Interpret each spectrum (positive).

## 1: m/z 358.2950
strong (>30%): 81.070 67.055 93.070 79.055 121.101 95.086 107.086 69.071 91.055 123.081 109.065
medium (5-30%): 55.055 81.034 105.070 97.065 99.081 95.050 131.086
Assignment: Level 3: related to the [M+NH4]+ ion of 14-hydroxy-14-(hydroxymethyl)-5,9-dimethyltetracyclo[11.2.1.0,.0,]hexadecane-5-carboxylic acid, CC1(C(=O)O)CCCC2(C)C3CCC4CC3(CCC12)CC4(O)CO, with +H4 (+4.0313 Da). 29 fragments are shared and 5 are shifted. Ion C20H40NO4+, neutral C20H36O4. Reads as four more hydrogens. The link is tentative. Eluted at 6.3 min.
Assigned peaks: 131.086 = C10H11+; 123.081 = C8H11O+; 121.101 = C9H13+; 109.065 = C7H9O+; 107.086 = C8H11+; 105.070 = C8H9+; 99.081 = C6H11O+; 97.065 = C6H9O+; 95.086 = C7H11+; 95.050 = C6H7O+; 93.070 = C7H9+; 91.055 = C7H7+; 81.070 = C6H9+; 79.055 = C6H7+; 69.071 = C5H9+; 67.055 = C5H7+; 55.055 = C4H7+

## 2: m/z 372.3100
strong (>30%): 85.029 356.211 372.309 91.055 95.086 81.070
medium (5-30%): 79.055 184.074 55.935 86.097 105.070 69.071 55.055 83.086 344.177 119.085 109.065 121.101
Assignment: The ion is C21H42NO4+. Class: Fatty Acyls. Estimated probability 0.95. Eluted at 6.1 min.
Assigned peaks: 372.309 = precursor; 121.101 = C9H13+; 119.085 = C9H11+; 109.065 = C7H9O+; 105.070 = C8H9+; 95.086 = C7H11+; 91.055 = C7H7+; 86.097 = C5H12N+; 85.029 = C4H5O2+; 83.086 = C6H11+; 81.070 = C6H9+; 79.055 = C6H7+; 69.071 = C5H9+; 55.055 = C4H7+

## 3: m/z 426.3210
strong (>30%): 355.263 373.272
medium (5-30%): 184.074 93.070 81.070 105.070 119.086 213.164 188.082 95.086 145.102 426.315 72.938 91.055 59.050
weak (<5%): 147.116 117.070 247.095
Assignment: Level 3: C24H40O5 | [M+NH4]+ | cholic acid or isomer | C1CC(O)CC2CC(O)C3C(CC(O)C4(C)C(C(C)CCC(=O)O)CCC34)C12C. Eluted at 5.6 min.
Assigned peaks: 373.272 = C24H37O3+ (loss of 2 H2O + NH3); 355.263 = C24H35O2+ (loss of H9NO3); 213.164 = C16H21+; 147.116 = C11H15+; 145.102 = C11H13+; 119.086 = C9H11+; 105.070 = C8H9+; 95.086 = C7H11+; 93.070 = C7H9+; 91.055 = C7H7+; 81.070 = C6H9+

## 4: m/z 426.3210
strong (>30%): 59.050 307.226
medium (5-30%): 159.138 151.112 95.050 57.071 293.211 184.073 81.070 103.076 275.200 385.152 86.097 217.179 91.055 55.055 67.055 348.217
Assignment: C24H44NO5+; most likely C24H40O5 as [M+NH4]+. No structure assigned. Estimated probability 0.91. Eluted at 6.1 min.
Assigned peaks: 307.226 = C19H31O3+; 293.211 = C18H29O3+; 217.179 = C12H25O3+; 159.138 = C9H19O2+; 151.112 = C10H15O+; 103.076 = C5H11O2+; 95.050 = C6H7O+; 91.055 = C7H7+; 81.070 = C6H9+; 67.055 = C5H7+; 59.050 = C3H7O+; 57.071 = C4H9+; 55.055 = C4H7+

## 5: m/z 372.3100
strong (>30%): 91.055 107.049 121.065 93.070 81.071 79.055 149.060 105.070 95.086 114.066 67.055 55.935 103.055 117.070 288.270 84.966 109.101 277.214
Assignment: The ion is C21H42NO4+. Estimated probability 0.94. Eluted at 5.7 min.
Assigned peaks: 288.270 = C20H34N+ (loss of CH8O4); 149.060 = C9H9O2+; 121.065 = C8H9O+; 117.070 = C9H9+; 109.101 = C8H13+; 107.049 = C7H7O+; 105.070 = C8H9+; 103.055 = C8H7+; 95.086 = C7H11+; 93.070 = C7H9+; 91.055 = C7H7+; 81.071 = C6H9+; 79.055 = C6H7+; 67.055 = C5H7+

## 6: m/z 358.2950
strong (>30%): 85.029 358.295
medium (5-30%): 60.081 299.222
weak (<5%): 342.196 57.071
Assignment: Lipid: CAR 13:0 (C20H39NO4, [M+H]+). Eluted at 5.8 min.
Assigned peaks: 358.295 = precursor; 299.222 = C17H31O4+ (loss of C3H9N); 85.029 = C4H5O2+; 60.081 = C3H10N+

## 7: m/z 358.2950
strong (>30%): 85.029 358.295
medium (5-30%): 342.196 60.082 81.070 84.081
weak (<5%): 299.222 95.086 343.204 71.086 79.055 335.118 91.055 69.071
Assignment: acylcarnitine; CAR 13:0; C20H39NO4; [M+H]+. Eluted at 5.8 min.
Assigned peaks: 358.295 = precursor; 299.222 = C17H31O4+ (loss of C3H9N); 85.029 = C4H5O2+; 84.081 = C5H10N+; 81.070 = C6H9+; 60.082 = C3H10N+

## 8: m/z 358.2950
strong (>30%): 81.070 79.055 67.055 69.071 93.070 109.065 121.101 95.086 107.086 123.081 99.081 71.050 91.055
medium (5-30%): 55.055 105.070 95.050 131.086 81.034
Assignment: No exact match. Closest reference: 14-hydroxy-14-(hydroxymethyl)-5,9-dimethyltetracyclo[11.2.1.0,.0,]hexadecane-5-carboxylic acid, CC1(C(=O)O)CCCC2(C)C3CCC4CC3(CCC12)CC4(O)CO ([M+NH4]+ 354.2639), shifted by +4.0313 (+H4). (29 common, 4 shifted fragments) That gives C20H36O4 ([M+NH4]+). The link is tentative. Eluted at 6.2 min.
Assigned peaks: 131.086 = C10H11+; 123.081 = C8H11O+; 121.101 = C9H13+; 109.065 = C7H9O+; 107.086 = C8H11+; 105.070 = C8H9+; 99.081 = C6H11O+; 95.086 = C7H11+; 95.050 = C6H7O+; 93.070 = C7H9+; 91.055 = C7H7+; 81.070 = C6H9+; 79.055 = C6H7+; 71.050 = C4H7O+; 69.071 = C5H9+; 67.055 = C5H7+; 55.055 = C4H7+

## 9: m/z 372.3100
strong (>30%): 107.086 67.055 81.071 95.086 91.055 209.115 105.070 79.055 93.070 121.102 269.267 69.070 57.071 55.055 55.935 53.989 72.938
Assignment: The ion is C21H42NO4+. Estimated probability 0.98. Eluted at 5.8 min.
Assigned peaks: 121.102 = C9H13+; 107.086 = C8H11+; 105.070 = C8H9+; 95.086 = C7H11+; 93.070 = C7H9+; 91.055 = C7H7+; 81.071 = C6H9+; 79.055 = C6H7+; 69.070 = C5H9+; 67.055 = C5H7+; 57.071 = C4H9+; 55.055 = C4H7+

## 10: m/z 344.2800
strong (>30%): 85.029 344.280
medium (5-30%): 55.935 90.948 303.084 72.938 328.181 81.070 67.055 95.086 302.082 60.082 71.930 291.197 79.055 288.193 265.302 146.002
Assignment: The ion is C19H38NO4+. Estimated probability 0.96. Eluted at 5.6 min.
Assigned peaks: 344.280 = precursor; 95.086 = C7H11+; 85.029 = C4H5O2+; 81.070 = C6H9+; 79.055 = C6H7+; 67.055 = C5H7+; 60.082 = C3H10N+

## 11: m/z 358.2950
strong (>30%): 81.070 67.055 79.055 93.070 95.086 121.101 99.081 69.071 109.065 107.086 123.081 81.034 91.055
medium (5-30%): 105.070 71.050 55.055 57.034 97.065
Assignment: Level 3: related to the [M+NH4]+ ion of 14-hydroxy-14-(hydroxymethyl)-5,9-dimethyltetracyclo[11.2.1.0,.0,]hexadecane-5-carboxylic acid, CC1(C(=O)O)CCCC2(C)C3CCC4CC3(CCC12)CC4(O)CO, with +H4 (+4.0313 Da). 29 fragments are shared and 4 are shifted. So [M+NH4]+ of C20H36O4. The link is tentative. Eluted at 6.3 min.
Assigned peaks: 123.081 = C8H11O+; 121.101 = C9H13+; 109.065 = C7H9O+; 107.086 = C8H11+; 105.070 = C8H9+; 99.081 = C6H11O+; 97.065 = C6H9O+; 95.086 = C7H11+; 93.070 = C7H9+; 91.055 = C7H7+; 81.070 = C6H9+; 79.055 = C6H7+; 71.050 = C4H7O+; 69.071 = C5H9+; 67.055 = C5H7+; 57.034 = C3H5O+; 55.055 = C4H7+

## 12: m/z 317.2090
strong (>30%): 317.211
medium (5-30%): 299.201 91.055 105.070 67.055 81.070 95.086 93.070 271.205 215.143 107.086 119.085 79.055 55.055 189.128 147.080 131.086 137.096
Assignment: Formula only (level 4): ion C20H29O3+; adduct uncertain. Eluted at 5.7 min.
Assigned peaks: 317.211 = precursor; 299.201 = C20H27O2+ (loss of H2O); 271.205 = C19H27O+ (loss of CH2O2); 215.143 = C15H19O+; 189.128 = C13H17O+; 147.080 = C10H11O+; 137.096 = C9H13O+; 131.086 = C10H11+; 119.085 = C9H11+; 107.086 = C8H11+; 105.070 = C8H9+; 95.086 = C7H11+; 93.070 = C7H9+; 91.055 = C7H7+; 81.070 = C6H9+; 79.055 = C6H7+; 67.055 = C5H7+; 55.055 = C4H7+

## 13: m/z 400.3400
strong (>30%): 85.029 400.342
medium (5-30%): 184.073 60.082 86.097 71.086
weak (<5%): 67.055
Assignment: acylcarnitine; CAR 16:0; C23H45NO4; [M+H]+. Eluted at 6.6 min.
Assigned peaks: 400.342 = precursor; 86.097 = C5H12N+; 85.029 = C4H5O2+; 71.086 = C5H11+; 60.082 = C3H10N+

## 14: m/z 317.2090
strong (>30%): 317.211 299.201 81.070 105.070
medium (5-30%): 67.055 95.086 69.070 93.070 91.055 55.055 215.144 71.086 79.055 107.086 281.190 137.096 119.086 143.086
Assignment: The ion is C20H29O3+. Estimated probability 1.00. Eluted at 5.7 min.
Chance of each structure: 11% prostaglandin J2, CCCCCC(O)C=CC1=C(C=CCCCCC(=O)O)CCC1=O as [M+H-H2O]+; 9% CCCCC=CC=CC1=C(C=CCCCCC(=O)O)CCC1=O as [M+H]+; 80% none of these
Assigned peaks: 317.211 = precursor; 299.201 = C20H27O2+ (loss of H2O); 281.190 = C20H25O+ (loss of 2 H2O); 215.144 = C15H19O+; 143.086 = C11H11+; 137.096 = C9H13O+; 119.086 = C9H11+; 107.086 = C8H11+; 105.070 = C8H9+; 95.086 = C7H11+; 93.070 = C7H9+; 91.055 = C7H7+; 81.070 = C6H9+; 79.055 = C6H7+; 71.086 = C5H11+; 69.070 = C5H9+; 67.055 = C5H7+; 55.055 = C4H7+

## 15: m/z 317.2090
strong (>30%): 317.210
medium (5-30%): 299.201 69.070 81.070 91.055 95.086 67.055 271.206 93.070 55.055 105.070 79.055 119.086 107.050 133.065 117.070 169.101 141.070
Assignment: The ion is C20H29O3+. Estimated probability 0.94. Eluted at 5.8 min.
Assigned peaks: 317.210 = precursor; 299.201 = C20H27O2+ (loss of H2O); 271.206 = C19H27O+ (loss of CH2O2); 169.101 = C13H13+; 141.070 = C11H9+; 133.065 = C9H9O+; 119.086 = C9H11+; 117.070 = C9H9+; 107.050 = C7H7O+; 105.070 = C8H9+; 95.086 = C7H11+; 93.070 = C7H9+; 91.055 = C7H7+; 81.070 = C6H9+; 79.055 = C6H7+; 69.070 = C5H9+; 67.055 = C5H7+; 55.055 = C4H7+

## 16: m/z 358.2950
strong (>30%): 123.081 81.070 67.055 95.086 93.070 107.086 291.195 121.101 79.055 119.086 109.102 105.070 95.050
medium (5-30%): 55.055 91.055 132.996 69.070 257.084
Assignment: The ion is C20H40NO4+. Estimated probability 0.97. Eluted at 6.4 min.
Assigned peaks: 123.081 = C8H11O+; 121.101 = C9H13+; 119.086 = C9H11+; 109.102 = C8H13+; 107.086 = C8H11+; 105.070 = C8H9+; 95.086 = C7H11+; 95.050 = C6H7O+; 93.070 = C7H9+; 91.055 = C7H7+; 81.070 = C6H9+; 79.055 = C6H7+; 69.070 = C5H9+; 67.055 = C5H7+; 55.055 = C4H7+

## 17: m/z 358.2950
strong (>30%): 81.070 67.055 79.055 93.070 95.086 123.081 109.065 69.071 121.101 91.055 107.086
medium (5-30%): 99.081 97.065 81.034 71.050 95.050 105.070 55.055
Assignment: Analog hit: 14-hydroxy-14-(hydroxymethyl)-5,9-dimethyltetracyclo[11.2.1.0,.0,]hexadecane-5-carboxylic acid | CC1(C(=O)O)CCCC2(C)C3CCC4CC3(CCC12)CC4(O)CO | [M+NH4]+ | delta +4.0313 | +H4. 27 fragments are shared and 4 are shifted. That gives C20H36O4 ([M+NH4]+). The formula is firmer than the structure. Eluted at 6.3 min.
Assigned peaks: 123.081 = C8H11O+; 121.101 = C9H13+; 109.065 = C7H9O+; 107.086 = C8H11+; 105.070 = C8H9+; 99.081 = C6H11O+; 97.065 = C6H9O+; 95.086 = C7H11+; 95.050 = C6H7O+; 93.070 = C7H9+; 91.055 = C7H7+; 81.070 = C6H9+; 79.055 = C6H7+; 71.050 = C4H7O+; 69.071 = C5H9+; 67.055 = C5H7+; 55.055 = C4H7+

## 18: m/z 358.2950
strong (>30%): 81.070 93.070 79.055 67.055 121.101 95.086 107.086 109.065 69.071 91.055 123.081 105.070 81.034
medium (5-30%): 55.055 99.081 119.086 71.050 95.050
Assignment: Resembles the [M+NH4]+ spectrum of 14-hydroxy-14-(hydroxymethyl)-5,9-dimethyltetracyclo[11.2.1.0,.0,]hexadecane-5-carboxylic acid (CC1(C(=O)O)CCCC2(C)C3CCC4CC3(CCC12)CC4(O)CO, m/z 354.2639); the precursor differs by +H4. (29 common, 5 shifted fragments) So [M+NH4]+ of C20H36O4. Reads as four more hydrogens. The link is tentative. Eluted at 6.3 min.
Assigned peaks: 123.081 = C8H11O+; 121.101 = C9H13+; 119.086 = C9H11+; 109.065 = C7H9O+; 107.086 = C8H11+; 105.070 = C8H9+; 99.081 = C6H11O+; 95.086 = C7H11+; 95.050 = C6H7O+; 93.070 = C7H9+; 91.055 = C7H7+; 81.070 = C6H9+; 79.055 = C6H7+; 71.050 = C4H7O+; 69.071 = C5H9+; 67.055 = C5H7+; 55.055 = C4H7+

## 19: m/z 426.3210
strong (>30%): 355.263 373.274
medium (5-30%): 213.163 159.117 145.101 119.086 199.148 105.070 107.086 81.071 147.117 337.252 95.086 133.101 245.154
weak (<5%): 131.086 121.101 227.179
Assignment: [M+NH4]+ of cholic acid (C24H40O5); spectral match. CC(CCC(=O)O)C1CCC2C3C(O)CC4CC(O)CCC4(C)C3CC(O)C12C. Eluted at 5.6 min.
Assigned peaks: 373.274 = C24H37O3+ (loss of 2 H2O + NH3); 355.263 = C24H35O2+ (loss of H9NO3); 337.252 = C24H33O+ (loss of H11NO4); 227.179 = C17H23+; 213.163 = C16H21+; 199.148 = C15H19+; 159.117 = C12H15+; 147.117 = C11H15+; 145.101 = C11H13+; 133.101 = C10H13+; 131.086 = C10H11+; 121.101 = C9H13+; 119.086 = C9H11+; 107.086 = C8H11+; 105.070 = C8H9+; 95.086 = C7H11+; 81.071 = C6H9+

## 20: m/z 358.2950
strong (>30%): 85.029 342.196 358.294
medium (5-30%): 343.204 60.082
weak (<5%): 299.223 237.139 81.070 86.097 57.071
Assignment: CAR 13:0, C20H39NO4, [M+H]+; acylcarnitine by its class-specific fragments. Eluted at 5.7 min.
Assigned peaks: 358.294 = precursor; 299.223 = C17H31O4+ (loss of C3H9N); 85.029 = C4H5O2+; 81.070 = C6H9+; 60.082 = C3H10N+

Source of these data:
Sample origin: Papio
MS platform: Q Exactive
Study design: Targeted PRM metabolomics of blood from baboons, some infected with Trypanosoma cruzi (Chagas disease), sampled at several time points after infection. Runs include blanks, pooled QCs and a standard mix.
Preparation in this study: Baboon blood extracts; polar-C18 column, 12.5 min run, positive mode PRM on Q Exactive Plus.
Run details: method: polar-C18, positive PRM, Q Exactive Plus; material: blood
Study: Massive UTEP BB Pos PRM 04192019
Repository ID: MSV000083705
